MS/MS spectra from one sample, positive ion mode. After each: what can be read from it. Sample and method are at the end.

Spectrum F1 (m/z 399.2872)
60.0448 [7][C2H6NO+]  81.0705 [6][C6H9+]  100.0761 [100][C5H10NO+]  111.1159 [16]  121.1032 [6]  139.1126 [38][C9H15O+]  150.9528 [6]  156.1386 [78][C9H18NO+]  157.1451 [12]  180.1390 [7][C11H18NO+]  187.9721 [6]  226.1511 [6]  243.1742 [6]  244.1552 [7][C12H22NO4+]  341.9213 [8]  363.2625 [10]
Ion formula C21H39N2O5+; adduct and structure open. (p = 0.97). tR 7.3 min.

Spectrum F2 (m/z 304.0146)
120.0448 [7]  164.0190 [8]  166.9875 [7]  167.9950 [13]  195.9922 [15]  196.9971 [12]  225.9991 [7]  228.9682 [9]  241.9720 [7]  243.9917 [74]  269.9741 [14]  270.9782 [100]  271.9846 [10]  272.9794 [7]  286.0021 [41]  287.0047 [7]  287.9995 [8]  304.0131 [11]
Unknown. tR 7.2 min.

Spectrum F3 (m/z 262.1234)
91.0541 [4][C7H7+]  103.0554 [1]  115.0564 [3]  128.0626 [20][C10H8+•]  129.0704 [15][C10H9+]  130.0728 [1]  139.0557 [2][C11H7+]  154.0656 [1][C11H8N+]  155.0596 [6]  156.0670 [1]  156.0818 [1][C11H10N+]  166.0679 [1]  183.0706 [2]  183.1022 [1]  184.0766 [18][C12H10NO+ loss of C6H6]  185.0806 [2]  262.1229 [100][precursor]
Formula only (level 4): C18H15NO, [M+H]+. tR 7.3 min.

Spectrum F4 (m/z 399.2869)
69.0692 [6]  95.0866 [6][C7H11+]  97.1004 [5]  100.0760 [100][C5H10NO+]  101.0802 [5]  111.1177 [7][C8H15+]  121.1004 [6]  139.1119 [31][C9H15O+]  156.1387 [92][C9H18NO+]  157.1402 [6]  188.1312 [6]  225.1588 [9]  226.1437 [16]  243.1698 [6]  244.1532 [11]  323.9460 [6]  363.2661 [8][C21H35N2O3+ loss of 2 H2O]  381.2848 [12]
Ion formula C21H39N2O5+; adduct and structure open. (p = 0.97). tR 7.3 min.

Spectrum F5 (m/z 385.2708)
60.0436 [2]  95.0855 [3]  100.0756 [2]  109.1017 [30][C8H13+]  111.0577 [2]  136.9773 [2]  144.1390 [100][C8H18NO+]  145.1414 [4]  154.9846 [2]  172.9953 [3]  196.1339 [2]  213.1654 [2]  214.1450 [11][C11H20NO3+]  214.9889 [2]  231.1714 [4][C11H23N2O3+]  242.1394 [35][C12H20NO4+]  243.1429 [4]  367.2615 [5][C20H35N2O4+ loss of H2O]
Likely formula C20H36N2O5 ([M+H]+, ion C20H37N2O5+). Likely class: Carboxylic acids and derivatives. (p = 0.97). tR 7.2 min.

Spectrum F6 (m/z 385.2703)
60.0445 [2]  81.0709 [1]  102.0890 [1]  109.1017 [34][C8H13+]  110.1061 [2]  137.0986 [1]  144.1388 [100][C8H18NO+]  145.1424 [6]  158.1552 [2]  178.1206 [1]  196.1339 [5][C11H18NO2+]  213.1593 [1]  214.1438 [13][C11H20NO3+]  224.1299 [2]  231.1724 [3]  242.1393 [46][C12H20NO4+]  243.1439 [4]  367.2617 [4][C20H35N2O4+ loss of H2O]
Likely formula C20H36N2O5 ([M+H]+, ion C20H37N2O5+). Likely class: Carboxylic acids and derivatives. (p = 0.97). tR 7.2 min.

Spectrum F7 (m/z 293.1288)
81.0449 [2][C4H5N2+]  91.0544 [2][C7H7+]  107.0499 [2][C7H7O+]  115.0550 [4][C9H7+]  117.0705 [4][C9H9+]  131.0496 [2][C9H7O+]  133.0533 [2]  143.0730 [2]  144.0811 [6][C10H10N+]  145.0654 [4][C10H9O+]  146.0616 [2][C9H8NO+]  154.0670 [3]  155.0609 [7][C10H7N2+]  170.0598 [2]  172.0762 [6][C11H10NO+]  199.0866 [35][C12H11N2O+ loss of C6H6O]  200.0906 [3]  293.1287 [100][precursor]
Likely formula C18H16N2O2 ([M+H]+, ion C18H17N2O2+). Likely class: Phenols. (p = 1.00). tR 7.3 min.
Chance of each structure for C18H16N2O2 [M+H]+: 53% 4-({5-[(4-hydroxyphenyl)methyl]pyrazin-2-yl}methyl)phenol, Oc1ccc(Cc2cnc(Cc3ccc(O)cc3)cn2)cc1; 4% Lentzeacin C, Oc1ccc(Cc2cncc(Cc3ccc(O)cc3)n2)cc1; 43% none of these

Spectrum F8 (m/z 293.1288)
107.0495 [5][C7H7O+]  154.0655 [58][C11H8N+]  155.0687 [6]  170.0830 [6]  174.1284 [9]  181.0771 [100][C12H9N2+]  182.0836 [51]  183.0883 [7]  275.1177 [15]  276.1261 [53][C18H16N2O+•]  277.1265 [11]  293.1291 [76][precursor]
Likely formula C18H16N2O2 ([M+H]+, ion C18H17N2O2+). (p = 0.94). tR 7.2 min.

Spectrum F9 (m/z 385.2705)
60.0451 [2]  67.0548 [1]  95.0867 [1]  109.1017 [35][C8H13+]  110.1059 [2]  127.1114 [1]  137.0961 [1]  144.1389 [100][C8H18NO+]  145.1417 [7]  158.1546 [1]  196.1339 [4]  213.1588 [1]  214.1444 [15][C11H20NO3+]  224.1287 [2]  231.1707 [3]  242.1392 [52][C12H20NO4+]  243.1419 [4]  367.2596 [3]
Likely formula C20H36N2O5 ([M+H]+, ion C20H37N2O5+). Likely class: Carboxylic acids and derivatives. (p = 0.97). tR 7.2 min.

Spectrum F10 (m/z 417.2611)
60.0449 [9][C2H6NO+]  87.0561 [8][C3H7N2O+]  100.0411 [21]  109.1020 [58][C8H13+]  136.1138 [12]  139.0763 [25][C8H11O2+]  148.0613 [78][C5H10NO4+]  151.0765 [11][C9H11O2+]  156.1026 [11][C8H14NO2+]  168.1029 [18][C9H14NO2+]  186.1518 [10]  187.0974 [22][C9H15O4+]  196.1342 [29][C11H18NO2+]  204.1236 [100][C9H18NO4+]  205.1288 [9]  214.1454 [25][C11H20NO3+]  273.1421 [11]  399.2485 [42]
Likely formula C20H36N2O7 ([M+H]+, ion C20H37N2O7+). Likely class: Carboxylic acids and derivatives. (p = 0.95). tR 7.3 min.

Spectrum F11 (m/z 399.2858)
82.0651 [4][C5H8N+]  93.0706 [5][C7H9+]  97.1025 [4]  100.0766 [100][C5H10NO+]  101.0794 [8]  111.1183 [12][C8H15+]  121.1022 [4][C9H13+]  132.0657 [4][C5H10NO3+]  139.1121 [36][C9H15O+]  156.1391 [78][C9H18NO+]  157.1407 [9]  170.9584 [4]  188.1278 [5]  208.1360 [5]  225.1621 [7]  226.1434 [13]  363.2671 [6][C21H35N2O3+ loss of 2 H2O]  381.2773 [6][C21H37N2O4+ loss of H2O]
Ion formula C21H39N2O5+; adduct and structure open. (p = 0.97). tR 7.3 min.

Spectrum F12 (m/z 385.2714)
95.0868 [5][C7H11+]  109.1024 [30][C8H13+]  111.0583 [5]  136.9749 [14]  139.1146 [6]  144.1392 [100][C8H18NO+]  172.9996 [5]  214.1445 [12][C11H20NO3+]  214.9890 [9]  232.9989 [5]  242.1387 [19][C12H20NO4+]  243.1487 [5]  308.9770 [6]  367.2654 [5]
Likely formula C20H36N2O5 ([M+H]+, ion C20H37N2O5+). Likely class: Carboxylic acids and derivatives. (p = 0.94). tR 7.3 min.

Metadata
Source: Streptomyces sp. BRA-346
Acquired on: ESI-qQTOF Impact II
Treatment: sodium butyrate
Dose: 50 uM
Extract: ethyl acetate crude extract
Method: positive mode UPLC-MS/MS
Data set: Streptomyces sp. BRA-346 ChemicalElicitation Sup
